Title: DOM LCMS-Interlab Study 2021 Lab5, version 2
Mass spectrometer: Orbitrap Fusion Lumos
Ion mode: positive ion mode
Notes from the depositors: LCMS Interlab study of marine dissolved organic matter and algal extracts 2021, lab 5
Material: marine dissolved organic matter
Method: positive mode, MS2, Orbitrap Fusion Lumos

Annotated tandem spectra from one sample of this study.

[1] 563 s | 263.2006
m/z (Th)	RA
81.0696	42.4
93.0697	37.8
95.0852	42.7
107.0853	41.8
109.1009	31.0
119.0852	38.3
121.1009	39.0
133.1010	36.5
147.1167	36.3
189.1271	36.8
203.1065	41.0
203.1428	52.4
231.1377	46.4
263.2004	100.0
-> Composition C17H27O2+; not identified further.
Peak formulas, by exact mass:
- 81.0696 C6H9+
- 93.0697 C7H9+
- 95.0852 C7H11+
- 107.0853 C8H11+
- 109.1009 C8H13+
- 119.0852 C9H11+
- 121.1009 C9H13+
- 133.1010 C10H13+
- 147.1167 C11H15+
- 189.1271 C13H17O+ (C4H10O lost)
- 203.1428 C14H19O+ (C3H8O lost)
- 263.2004 precursor

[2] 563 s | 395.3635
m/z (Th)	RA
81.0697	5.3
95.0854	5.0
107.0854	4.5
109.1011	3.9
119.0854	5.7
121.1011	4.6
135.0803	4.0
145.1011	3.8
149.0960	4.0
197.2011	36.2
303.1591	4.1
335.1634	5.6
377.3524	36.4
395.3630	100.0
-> Ion formula probably C24H47N2O2+.
Peak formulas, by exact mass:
- 81.0697 C6H9+
- 95.0854 C7H11+
- 107.0854 C8H11+
- 109.1011 C8H13+
- 119.0854 C9H11+
- 121.1011 C9H13+
- 135.0803 C9H11O+
- 145.1011 C11H13+
- 149.0960 C10H13O+
- 197.2011 C12H25N2+
- 377.3524 C24H45N2O+ (H2O lost)
- 395.3630 precursor

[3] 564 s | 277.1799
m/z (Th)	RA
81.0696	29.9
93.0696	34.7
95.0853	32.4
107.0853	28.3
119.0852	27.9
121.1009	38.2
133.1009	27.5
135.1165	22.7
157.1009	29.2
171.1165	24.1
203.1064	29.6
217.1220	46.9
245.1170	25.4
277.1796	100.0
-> Composition C17H25O3+; not identified further.
Peak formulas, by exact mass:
- 81.0696 C6H9+
- 93.0696 C7H9+
- 95.0853 C7H11+
- 107.0853 C8H11+
- 119.0852 C9H11+
- 121.1009 C9H13+
- 133.1009 C10H13+
- 135.1165 C10H15+
- 157.1009 C12H13+
- 171.1165 C13H15+
- 203.1064 C13H15O2+ (C4H10O lost)
- 217.1220 C14H17O2+ (C3H8O lost)
- 277.1796 precursor

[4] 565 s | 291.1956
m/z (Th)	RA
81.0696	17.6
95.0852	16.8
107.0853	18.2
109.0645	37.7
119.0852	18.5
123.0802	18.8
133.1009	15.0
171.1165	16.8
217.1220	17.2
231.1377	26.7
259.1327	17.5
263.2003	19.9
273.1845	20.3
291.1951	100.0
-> Composition C18H27O3+; not identified further.
Peak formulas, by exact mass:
- 81.0696 C6H9+
- 95.0852 C7H11+
- 107.0853 C8H11+
- 109.0645 C7H9O+
- 119.0852 C9H11+
- 123.0802 C8H11O+
- 133.1009 C10H13+
- 171.1165 C13H15+
- 217.1220 C14H17O2+ (C4H10O lost)
- 231.1377 C15H19O2+ (C3H8O lost)
- 263.2003 C17H27O2+ (CO lost)
- 273.1845 C18H25O2+ (H2O lost)
- 291.1951 precursor

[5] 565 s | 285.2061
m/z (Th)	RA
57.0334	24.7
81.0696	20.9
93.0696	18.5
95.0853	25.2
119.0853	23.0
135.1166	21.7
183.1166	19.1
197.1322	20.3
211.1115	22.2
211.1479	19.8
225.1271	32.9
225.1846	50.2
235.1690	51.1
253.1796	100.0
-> C16H29O4+; most likely C16H28O4 as [M+H]+. No structure assigned.
Peak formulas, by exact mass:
- 57.0334 C3H5O+
- 81.0696 C6H9+
- 93.0696 C7H9+
- 95.0853 C7H11+
- 119.0853 C9H11+
- 135.1166 C10H15+
- 183.1166 C14H15+
- 197.1322 C15H17+ (CH12O4 lost)
- 225.1846 C14H25O2+ (C2H4O2 lost)
- 235.1690 C15H23O2+ (CH6O2 lost)
- 253.1796 C15H25O3+ (CH4O lost)

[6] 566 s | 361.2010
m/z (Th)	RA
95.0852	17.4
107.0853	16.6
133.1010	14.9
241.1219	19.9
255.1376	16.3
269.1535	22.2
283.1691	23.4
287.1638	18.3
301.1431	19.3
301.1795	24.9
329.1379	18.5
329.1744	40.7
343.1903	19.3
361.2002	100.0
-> Composition C21H29O5+; not identified further.
Peak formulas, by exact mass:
- 95.0852 C7H11+
- 107.0853 C8H11+
- 133.1010 C10H13+
- 241.1219 C16H17O2+
- 255.1376 C17H19O2+
- 269.1535 C18H21O2+ (C3H8O3 lost)
- 283.1691 C19H23O2+ (C2H6O3 lost)
- 287.1638 C18H23O3+ (C3H6O2 lost)
- 301.1431 C18H21O4+ (C3H8O lost)
- 301.1795 C19H25O3+ (C2H4O2 lost)
- 329.1744 C20H25O4+ (CH4O lost)
- 343.1903 C21H27O4+ (H2O lost)
- 361.2002 precursor

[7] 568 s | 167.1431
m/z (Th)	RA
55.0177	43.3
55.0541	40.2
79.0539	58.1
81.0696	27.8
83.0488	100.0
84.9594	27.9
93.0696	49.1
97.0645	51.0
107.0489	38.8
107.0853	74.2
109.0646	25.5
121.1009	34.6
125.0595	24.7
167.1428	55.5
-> Composition C11H19O+; not identified further.
Peak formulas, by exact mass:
- 55.0177 C3H3O+
- 55.0541 C4H7+
- 79.0539 C6H7+ (C5H12O lost)
- 81.0696 C6H9+ (C5H10O lost)
- 83.0488 C5H7O+ (C6H12 lost)
- 93.0696 C7H9+ (C4H10O lost)
- 97.0645 C6H9O+ (C5H10 lost)
- 107.0853 C8H11+ (C3H8O lost)
- 109.0646 C7H9O+ (C4H10 lost)
- 121.1009 C9H13+ (C2H6O lost)
- 167.1428 precursor

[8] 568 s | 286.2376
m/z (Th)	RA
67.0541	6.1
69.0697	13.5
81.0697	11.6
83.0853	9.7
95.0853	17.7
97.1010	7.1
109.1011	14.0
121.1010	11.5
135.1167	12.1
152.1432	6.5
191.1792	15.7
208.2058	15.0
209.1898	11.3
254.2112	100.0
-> C16H32NO3+; most likely C16H31NO3 as [M+H]+. No structure assigned.
Peak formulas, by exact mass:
- 67.0541 C5H7+
- 69.0697 C5H9+
- 81.0697 C6H9+
- 83.0853 C6H11+
- 95.0853 C7H11+
- 97.1010 C7H13+
- 109.1011 C8H13+
- 121.1010 C9H13+
- 135.1167 C10H15+
- 152.1432 C10H18N+
- 191.1792 C14H23+ (C2H9NO3 lost)
- 208.2058 C14H26N+ (C2H6O3 lost)
- 209.1898 C14H25O+ (C2H7NO2 lost)
- 254.2112 C15H28NO2+ (CH4O lost)

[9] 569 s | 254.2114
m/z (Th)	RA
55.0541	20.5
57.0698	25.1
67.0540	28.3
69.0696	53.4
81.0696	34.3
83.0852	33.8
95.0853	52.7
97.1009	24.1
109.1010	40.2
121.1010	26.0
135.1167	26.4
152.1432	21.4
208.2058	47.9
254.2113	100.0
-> Composition C15H28NO2+; not identified further.
Peak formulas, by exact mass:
- 55.0541 C4H7+
- 57.0698 C4H9+
- 67.0540 C5H7+
- 69.0696 C5H9+
- 81.0696 C6H9+
- 83.0852 C6H11+
- 95.0853 C7H11+
- 97.1009 C7H13+
- 109.1010 C8H13+
- 121.1010 C9H13+
- 135.1167 C10H15+
- 152.1432 C10H18N+
- 208.2058 C14H26N+ (CH2O2 lost)
- 254.2113 precursor

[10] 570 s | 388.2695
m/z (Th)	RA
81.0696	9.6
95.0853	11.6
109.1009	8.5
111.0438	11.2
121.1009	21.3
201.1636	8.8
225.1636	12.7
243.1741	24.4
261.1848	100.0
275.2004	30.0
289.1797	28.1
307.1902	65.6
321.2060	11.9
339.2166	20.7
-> C20H38NO6+; most likely C20H34O6 as [M+NH4]+. No structure assigned.
Peak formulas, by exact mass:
- 81.0696 C6H9+
- 95.0853 C7H11+
- 109.1009 C8H13+
- 111.0438 C6H7O2+
- 121.1009 C9H13+
- 201.1636 C15H21+
- 225.1636 C17H21+
- 243.1741 C17H23O+
- 261.1848 C17H25O2+
- 275.2004 C18H27O2+
- 289.1797 C18H25O3+ (C2H13NO3 lost)
- 307.1902 C18H27O4+ (C2H11NO2 lost)
- 321.2060 C19H29O4+ (CH9NO2 lost)
- 339.2166 C19H31O5+ (CH7NO lost)

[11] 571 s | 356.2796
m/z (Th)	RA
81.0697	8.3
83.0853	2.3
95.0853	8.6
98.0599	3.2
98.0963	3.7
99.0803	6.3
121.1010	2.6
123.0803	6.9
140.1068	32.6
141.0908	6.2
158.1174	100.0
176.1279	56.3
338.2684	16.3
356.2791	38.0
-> Composition C20H38NO4+; not identified further.
Peak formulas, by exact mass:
- 81.0697 C6H9+
- 95.0853 C7H11+
- 99.0803 C6H11O+
- 123.0803 C8H11O+
- 140.1068 C8H14NO+
- 141.0908 C8H13O2+
- 158.1174 C8H16NO2+
- 176.1279 C8H18NO3+
- 338.2684 C20H36NO3+ (H2O lost)
- 356.2791 precursor

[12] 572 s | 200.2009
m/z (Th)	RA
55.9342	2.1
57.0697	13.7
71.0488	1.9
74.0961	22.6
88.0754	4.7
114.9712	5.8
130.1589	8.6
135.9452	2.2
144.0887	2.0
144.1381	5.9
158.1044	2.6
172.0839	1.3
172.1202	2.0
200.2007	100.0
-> C12H26NO+; most likely C12H25NO as [M+H]+. No structure assigned.
Ranked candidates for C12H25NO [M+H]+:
- 23% N,N-dibutylbutanamide, CCCCN(CCCC)C(=O)CCC
- 77% something else
Peak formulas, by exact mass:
- 57.0697 C4H9+
- 71.0488 C4H7O+
- 74.0961 C4H12N+
- 88.0754 C4H10NO+
- 130.1589 C8H20N+ (C4H6O lost)
- 144.1381 C8H18NO+ (C4H8 lost)
- 200.2007 precursor

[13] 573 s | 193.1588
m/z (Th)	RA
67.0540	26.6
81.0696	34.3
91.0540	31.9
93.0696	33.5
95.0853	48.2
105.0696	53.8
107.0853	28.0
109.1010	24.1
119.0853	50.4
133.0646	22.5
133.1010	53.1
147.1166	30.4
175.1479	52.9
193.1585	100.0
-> Composition C13H21O+; not identified further.
Peak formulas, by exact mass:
- 67.0540 C5H7+
- 81.0696 C6H9+
- 91.0540 C7H7+
- 93.0696 C7H9+
- 95.0853 C7H11+ (C6H10O lost)
- 105.0696 C8H9+ (C5H12O lost)
- 107.0853 C8H11+ (C5H10O lost)
- 109.1010 C8H13+ (C5H8O lost)
- 119.0853 C9H11+ (C4H10O lost)
- 133.1010 C10H13+ (C3H8O lost)
- 147.1166 C11H15+ (C2H6O lost)
- 175.1479 C13H19+ (H2O lost)
- 193.1585 precursor

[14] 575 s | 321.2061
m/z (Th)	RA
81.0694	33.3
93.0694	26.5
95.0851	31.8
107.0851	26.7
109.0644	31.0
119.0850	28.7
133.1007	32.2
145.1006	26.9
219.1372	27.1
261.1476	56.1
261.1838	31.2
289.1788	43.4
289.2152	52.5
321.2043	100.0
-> Composition C19H29O4+; not identified further.
Peak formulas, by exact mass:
- 81.0694 C6H9+
- 93.0694 C7H9+
- 95.0851 C7H11+
- 107.0851 C8H11+
- 109.0644 C7H9O+
- 119.0850 C9H11+
- 133.1007 C10H13+
- 145.1006 C11H13+
- 219.1372 C14H19O2+
- 261.1476 C16H21O3+ (C3H8O lost)
- 261.1838 C17H25O2+ (C2H4O2 lost)
- 289.1788 C18H25O3+ (CH4O lost)
- 321.2043 precursor

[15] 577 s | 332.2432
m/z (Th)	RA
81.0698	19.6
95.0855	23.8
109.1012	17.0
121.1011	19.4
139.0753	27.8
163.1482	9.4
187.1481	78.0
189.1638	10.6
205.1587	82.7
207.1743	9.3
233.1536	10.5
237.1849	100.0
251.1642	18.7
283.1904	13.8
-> Composition C17H34NO5+; not identified further.
Peak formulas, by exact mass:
- 81.0698 C6H9+
- 95.0855 C7H11+
- 109.1012 C8H13+
- 121.1011 C9H13+
- 139.0753 C8H11O2+
- 163.1482 C12H19+
- 187.1481 C14H19+
- 189.1638 C14H21+
- 205.1587 C14H21O+
- 207.1743 C14H23O+
- 233.1536 C15H21O2+ (C2H13NO3 lost)
- 237.1849 C15H25O2+ (C2H9NO3 lost)
- 251.1642 C15H23O3+ (C2H11NO2 lost)
- 283.1904 C16H27O4+ (CH7NO lost)

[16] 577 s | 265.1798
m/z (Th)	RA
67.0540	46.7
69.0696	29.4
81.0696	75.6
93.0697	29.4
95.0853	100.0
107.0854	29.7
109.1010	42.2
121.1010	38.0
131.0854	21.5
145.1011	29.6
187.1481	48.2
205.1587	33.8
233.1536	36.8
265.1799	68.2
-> Composition C16H25O3+; not identified further.
Peak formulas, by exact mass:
- 67.0540 C5H7+
- 69.0696 C5H9+
- 81.0696 C6H9+
- 93.0697 C7H9+
- 95.0853 C7H11+
- 107.0854 C8H11+
- 109.1010 C8H13+
- 121.1010 C9H13+
- 131.0854 C10H11+
- 145.1011 C11H13+
- 187.1481 C14H19+ (C2H6O3 lost)
- 205.1587 C14H21O+ (C2H4O2 lost)
- 233.1536 C15H21O2+ (CH4O lost)
- 265.1799 precursor

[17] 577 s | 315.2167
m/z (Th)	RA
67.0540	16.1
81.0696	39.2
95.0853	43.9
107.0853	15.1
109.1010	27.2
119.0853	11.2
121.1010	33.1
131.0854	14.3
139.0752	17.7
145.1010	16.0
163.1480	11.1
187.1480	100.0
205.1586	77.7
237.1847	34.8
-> C17H31O5+; most likely C17H30O5 as [M+H]+. No structure assigned.
Peak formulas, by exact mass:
- 67.0540 C5H7+
- 81.0696 C6H9+
- 95.0853 C7H11+
- 107.0853 C8H11+
- 109.1010 C8H13+
- 119.0853 C9H11+
- 121.1010 C9H13+
- 131.0854 C10H11+
- 139.0752 C8H11O2+
- 145.1010 C11H13+
- 163.1480 C12H19+
- 187.1480 C14H19+
- 205.1586 C14H21O+
- 237.1847 C15H25O2+ (C2H6O3 lost)

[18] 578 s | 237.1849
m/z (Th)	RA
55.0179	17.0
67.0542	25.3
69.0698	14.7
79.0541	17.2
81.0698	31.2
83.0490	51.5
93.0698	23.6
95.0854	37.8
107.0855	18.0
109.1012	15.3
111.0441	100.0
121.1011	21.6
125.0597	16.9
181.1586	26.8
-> Composition C15H25O2+; not identified further.
Peak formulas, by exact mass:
- 55.0179 C3H3O+
- 67.0542 C5H7+
- 69.0698 C5H9+
- 79.0541 C6H7+
- 81.0698 C6H9+
- 83.0490 C5H7O+
- 93.0698 C7H9+
- 95.0854 C7H11+
- 107.0855 C8H11+
- 109.1012 C8H13+
- 111.0441 C6H7O2+
- 121.1011 C9H13+
- 125.0597 C7H9O2+
- 181.1586 C12H21O+ (C3H4O lost)

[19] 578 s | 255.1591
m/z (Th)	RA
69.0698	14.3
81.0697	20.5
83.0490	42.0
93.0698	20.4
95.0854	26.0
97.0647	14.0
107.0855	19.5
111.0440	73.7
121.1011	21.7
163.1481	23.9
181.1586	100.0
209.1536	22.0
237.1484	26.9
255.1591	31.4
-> Composition C14H23O4+; not identified further.
Peak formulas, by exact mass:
- 69.0698 C5H9+
- 81.0697 C6H9+
- 83.0490 C5H7O+
- 93.0698 C7H9+
- 95.0854 C7H11+
- 97.0647 C6H9O+
- 107.0855 C8H11+
- 111.0440 C6H7O2+
- 121.1011 C9H13+
- 163.1481 C12H19+ (C2H4O4 lost)
- 181.1586 C12H21O+ (C2H2O3 lost)
- 209.1536 C13H21O2+ (CH2O2 lost)
- 237.1484 C14H21O3+ (H2O lost)
- 255.1591 precursor

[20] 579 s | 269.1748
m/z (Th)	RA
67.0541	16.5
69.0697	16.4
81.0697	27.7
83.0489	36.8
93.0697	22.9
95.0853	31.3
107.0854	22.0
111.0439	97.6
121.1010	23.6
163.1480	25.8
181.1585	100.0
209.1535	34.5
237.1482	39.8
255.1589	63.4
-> Composition C15H25O4+; not identified further.
Peak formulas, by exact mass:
- 67.0541 C5H7+
- 69.0697 C5H9+
- 81.0697 C6H9+
- 83.0489 C5H7O+
- 93.0697 C7H9+
- 95.0853 C7H11+
- 107.0854 C8H11+
- 111.0439 C6H7O2+
- 121.1010 C9H13+
- 163.1480 C12H19+
- 181.1585 C12H21O+ (C3H4O3 lost)
- 209.1535 C13H21O2+ (C2H4O2 lost)
- 237.1482 C14H21O3+ (CH4O lost)
- 255.1589 C14H23O4+ (CH2 lost)

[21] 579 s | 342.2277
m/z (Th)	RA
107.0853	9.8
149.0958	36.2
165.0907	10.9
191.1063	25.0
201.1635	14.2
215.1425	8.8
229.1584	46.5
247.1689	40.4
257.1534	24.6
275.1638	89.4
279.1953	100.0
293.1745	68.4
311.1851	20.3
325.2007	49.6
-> C18H32NO5+; most likely C18H28O5 as [M+NH4]+. No structure assigned.
Peak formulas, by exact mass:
- 107.0853 C8H11+
- 149.0958 C10H13O+
- 165.0907 C10H13O2+
- 201.1635 C15H21+
- 215.1425 C15H19O+
- 229.1584 C16H21O+
- 247.1689 C16H23O2+ (C2H9NO3 lost)
- 257.1534 C17H21O2+ (CH11NO3 lost)
- 275.1638 C17H23O3+ (CH9NO2 lost)
- 279.1953 C17H27O3+ (CH5NO2 lost)
- 293.1745 C17H25O4+ (CH7NO lost)
- 311.1851 C17H27O5+ (CH5N lost)
- 325.2007 C18H29O5+ (NH3 lost)

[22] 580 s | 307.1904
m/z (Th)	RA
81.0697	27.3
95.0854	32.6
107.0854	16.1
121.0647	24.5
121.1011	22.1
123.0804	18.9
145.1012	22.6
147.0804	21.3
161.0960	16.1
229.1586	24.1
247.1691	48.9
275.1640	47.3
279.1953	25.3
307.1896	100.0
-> Composition C18H27O4+; not identified further.
Peak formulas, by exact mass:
- 81.0697 C6H9+
- 95.0854 C7H11+
- 107.0854 C8H11+
- 121.0647 C8H9O+
- 121.1011 C9H13+
- 123.0804 C8H11O+
- 145.1012 C11H13+
- 147.0804 C10H11O+
- 161.0960 C11H13O+
- 229.1586 C16H21O+ (C2H6O3 lost)
- 247.1691 C16H23O2+ (C2H4O2 lost)
- 275.1640 C17H23O3+ (CH4O lost)
- 279.1953 C17H27O3+ (CO lost)
- 307.1896 precursor

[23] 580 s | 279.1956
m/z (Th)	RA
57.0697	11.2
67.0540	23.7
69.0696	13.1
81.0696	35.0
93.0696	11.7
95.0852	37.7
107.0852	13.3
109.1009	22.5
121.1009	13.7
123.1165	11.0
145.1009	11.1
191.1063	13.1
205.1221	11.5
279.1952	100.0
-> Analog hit: FA 17:2;O | [M+H-H2O]+ | delta +13.9793 | +O -H2. That gives C17H27O3+. The formula is firmer than the structure. May be an in-source fragment of 21.
Peak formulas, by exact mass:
- 57.0697 C4H9+
- 67.0540 C5H7+
- 69.0696 C5H9+
- 81.0696 C6H9+
- 93.0696 C7H9+
- 95.0852 C7H11+
- 107.0852 C8H11+
- 109.1009 C8H13+
- 121.1009 C9H13+
- 123.1165 C9H15+
- 145.1009 C11H13+
- 191.1063 C12H15O2+ (C5H12O lost)
- 205.1221 C13H17O2+ (C4H10O lost)
- 279.1952 precursor

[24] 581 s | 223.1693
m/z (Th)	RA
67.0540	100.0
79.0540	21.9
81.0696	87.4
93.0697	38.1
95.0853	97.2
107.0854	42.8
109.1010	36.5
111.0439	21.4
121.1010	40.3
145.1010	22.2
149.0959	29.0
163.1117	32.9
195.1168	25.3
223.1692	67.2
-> Composition C14H23O2+; not identified further.
Peak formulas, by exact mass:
- 67.0540 C5H7+
- 79.0540 C6H7+
- 81.0696 C6H9+
- 93.0697 C7H9+
- 95.0853 C7H11+
- 107.0854 C8H11+
- 109.1010 C8H13+
- 111.0439 C6H7O2+
- 121.1010 C9H13+
- 145.1010 C11H13+ (C3H10O2 lost)
- 149.0959 C10H13O+ (C4H10O lost)
- 163.1117 C11H15O+ (C3H8O lost)
- 223.1692 precursor

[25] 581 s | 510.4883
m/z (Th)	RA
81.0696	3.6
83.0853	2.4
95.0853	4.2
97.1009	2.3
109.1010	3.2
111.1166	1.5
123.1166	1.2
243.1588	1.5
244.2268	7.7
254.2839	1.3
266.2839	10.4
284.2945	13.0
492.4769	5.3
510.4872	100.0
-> Composition C32H64NO3+; not identified further. Class: Sphingolipids.
Peak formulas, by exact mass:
- 81.0696 C6H9+
- 83.0853 C6H11+
- 95.0853 C7H11+
- 97.1009 C7H13+
- 109.1010 C8H13+
- 111.1166 C8H15+
- 123.1166 C9H15+
- 244.2268 C14H30NO2+
- 254.2839 C17H36N+
- 266.2839 C18H36N+
- 284.2945 C18H38NO+
- 492.4769 C32H62NO2+ (H2O lost)
- 510.4872 precursor

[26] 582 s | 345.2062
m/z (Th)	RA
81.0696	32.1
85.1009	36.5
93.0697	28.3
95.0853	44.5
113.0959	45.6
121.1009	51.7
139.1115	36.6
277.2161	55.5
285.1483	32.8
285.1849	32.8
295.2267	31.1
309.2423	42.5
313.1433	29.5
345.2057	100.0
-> Composition C21H29O4+; not identified further.
Peak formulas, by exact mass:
- 81.0696 C6H9+
- 85.1009 C6H13+
- 93.0697 C7H9+
- 95.0853 C7H11+
- 113.0959 C7H13O+
- 121.1009 C9H13+
- 139.1115 C9H15O+
- 285.1483 C18H21O3+ (C3H8O lost)
- 285.1849 C19H25O2+ (C2H4O2 lost)
- 345.2057 precursor

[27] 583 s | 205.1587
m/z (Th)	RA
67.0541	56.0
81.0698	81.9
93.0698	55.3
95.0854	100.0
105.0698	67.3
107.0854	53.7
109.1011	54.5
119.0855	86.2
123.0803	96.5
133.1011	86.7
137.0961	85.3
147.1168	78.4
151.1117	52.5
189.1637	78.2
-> Composition C14H21O+; not identified further.
Peak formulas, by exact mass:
- 67.0541 C5H7+
- 81.0698 C6H9+
- 93.0698 C7H9+
- 95.0854 C7H11+
- 105.0698 C8H9+
- 107.0854 C8H11+ (C6H10O lost)
- 109.1011 C8H13+ (C6H8O lost)
- 119.0855 C9H11+ (C5H10O lost)
- 123.0803 C8H11O+ (C6H10 lost)
- 133.1011 C10H13+ (C4H8O lost)
- 137.0961 C9H13O+ (C5H8 lost)
- 147.1168 C11H15+ (C3H6O lost)
- 151.1117 C10H15O+ (C4H6 lost)

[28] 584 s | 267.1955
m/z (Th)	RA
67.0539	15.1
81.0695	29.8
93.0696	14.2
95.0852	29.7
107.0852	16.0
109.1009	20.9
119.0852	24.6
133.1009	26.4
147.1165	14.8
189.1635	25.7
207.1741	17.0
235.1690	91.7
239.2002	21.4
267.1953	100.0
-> Composition C16H27O3+; not identified further.
Ranked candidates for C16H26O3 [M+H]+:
- 8% COC(=O)C=C(C)CCC=C(C)CCC1OC1(C)C
- 92% something else
Peak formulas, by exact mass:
- 67.0539 C5H7+
- 81.0695 C6H9+
- 93.0696 C7H9+
- 95.0852 C7H11+
- 107.0852 C8H11+
- 109.1009 C8H13+
- 119.0852 C9H11+
- 133.1009 C10H13+
- 147.1165 C11H15+
- 189.1635 C14H21+ (C2H6O3 lost)
- 207.1741 C14H23O+ (C2H4O2 lost)
- 235.1690 C15H23O2+ (CH4O lost)
- 239.2002 C15H27O2+ (CO lost)
- 267.1953 precursor

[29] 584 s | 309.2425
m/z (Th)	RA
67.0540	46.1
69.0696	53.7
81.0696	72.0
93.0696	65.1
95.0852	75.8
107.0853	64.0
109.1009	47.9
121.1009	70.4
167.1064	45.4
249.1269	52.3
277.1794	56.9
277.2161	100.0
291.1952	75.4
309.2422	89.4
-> Composition C19H33O3+; not identified further.
Peak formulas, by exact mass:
- 67.0540 C5H7+
- 69.0696 C5H9+
- 81.0696 C6H9+
- 93.0696 C7H9+
- 95.0852 C7H11+
- 107.0853 C8H11+
- 109.1009 C8H13+
- 121.1009 C9H13+
- 167.1064 C10H15O2+
- 277.2161 C18H29O2+ (CH4O lost)
- 309.2422 precursor

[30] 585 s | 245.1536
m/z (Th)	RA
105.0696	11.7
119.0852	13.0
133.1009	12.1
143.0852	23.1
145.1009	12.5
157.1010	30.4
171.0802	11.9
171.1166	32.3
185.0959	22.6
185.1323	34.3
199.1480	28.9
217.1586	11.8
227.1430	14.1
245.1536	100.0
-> Composition C16H21O2+; not identified further.
Peak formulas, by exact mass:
- 105.0696 C8H9+
- 119.0852 C9H11+
- 133.1009 C10H13+
- 143.0852 C11H11+
- 145.1009 C11H13+
- 157.1010 C12H13+ (C4H8O2 lost)
- 171.0802 C12H11O+ (C4H10O lost)
- 171.1166 C13H15+ (C3H6O2 lost)
- 185.0959 C13H13O+ (C3H8O lost)
- 185.1323 C14H17+ (C2H4O2 lost)
- 199.1480 C15H19+ (CH2O2 lost)
- 217.1586 C15H21O+ (CO lost)
- 227.1430 C16H19O+ (H2O lost)
- 245.1536 precursor
